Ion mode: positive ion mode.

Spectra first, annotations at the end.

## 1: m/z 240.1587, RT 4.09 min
96.0805:7[C6H10N+] 99.0804:8[C6H11O+] 123.0802:14[C8H11O+] 137.0909:9 149.1270:11 153.1221:7 154.1225:25[C9H16NO+ (C4H6O2 lost)] 166.1227:8[C10H16NO+ (C3H6O2 lost)] 167.0532:9 189.0815:8 194.1544:25 216.9837:8 218.1036:15 221.1136:14 221.1596:18 222.1476:77[C13H20NO2+ (H2O lost)] 229.1191:8 240.1595:100[precursor]
## 2: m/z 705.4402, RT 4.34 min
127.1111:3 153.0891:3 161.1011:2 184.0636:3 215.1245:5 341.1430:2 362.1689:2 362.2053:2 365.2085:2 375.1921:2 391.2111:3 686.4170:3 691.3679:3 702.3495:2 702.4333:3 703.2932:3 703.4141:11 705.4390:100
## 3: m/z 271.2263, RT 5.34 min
81.0703:8[C6H9+] 83.0835:18 91.0561:8 95.0858:8[C7H11+] 97.1005:13[C7H13+] 111.1201:17 120.0874:9 123.1156:12[C9H15+] 135.1163:11[C10H15+] 137.0956:7[C9H13O+] 151.1120:13 153.1279:7 155.1077:13 193.1922:11 217.2002:24 235.2037:100[C16H27O+ (2 H2O lost)] 236.2106:17 253.2162:16[C16H29O2+ (H2O lost)]
## 4: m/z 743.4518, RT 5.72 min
125.0938:35 171.0999:19 189.1108:24[C9H17O4+] 227.1248:100 293.2078:32 397.2270:52 399.2359:61 415.2310:70 416.2337:27 455.2617:21 519.3088:28 569.3253:47 707.4470:32 725.4379:24[C37H55F2N10O3+ (H2O lost)] 740.4401:35 741.4161:59 741.9410:38 743.4509:64[precursor]
## 5: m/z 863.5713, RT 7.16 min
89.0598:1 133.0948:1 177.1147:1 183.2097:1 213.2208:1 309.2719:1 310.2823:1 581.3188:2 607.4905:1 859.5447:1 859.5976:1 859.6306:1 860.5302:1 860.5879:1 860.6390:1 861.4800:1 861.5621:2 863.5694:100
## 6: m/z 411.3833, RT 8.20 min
95.0848:8[C7H11+] 109.1010:100[C8H13+] 110.1054:8 115.0524:4 127.1102:10[C8H15O+] 133.1033:10 145.1191:4 146.1040:4 147.1163:4[C11H15+] 159.1128:7 177.1270:5[C12H17O+] 191.1432:9[C13H19O+] 235.2508:4 327.3285:4 393.3748:5 395.3632:11 396.3652:9 409.2221:4

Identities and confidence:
1 (240.1587): The ion is C13H22NO3+.
Chance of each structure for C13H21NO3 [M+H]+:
- isoetharine, CCC(NC(C)C)C(O)c1ccc(O)c(O)c1, p=0.10
- not listed, p=0.90
2 (705.4402): Unassigned.
3 (271.2263): The ion is C16H31O3+.
4 (743.4518): Formula only (level 4): C37H56F2N10O4, [M+H]+.
5 (863.5713): No annotation.
6 (411.3833): The ion is C26H51O3+.
Chance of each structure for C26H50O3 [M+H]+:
- 4-(oxolan-2-yl)butan-2-yl octadecanoate, CCCCCCCCCCCCCCCCCC(=O)OC(C)CCC1CCCO1, p=0.14
- 6-(oxiran-2-yl)hexyl octadecanoate, CCCCCCCCCCCCCCCCCC(=O)OCCCCCCC1CO1, p=0.10
- octyl (Z,12R)-12-hydroxyoctadec-9-enoate, CCCCCCCCOC(=O)CCCCCCCC=CCC(O)CCCCCC, p=0.04
- not listed, p=0.72
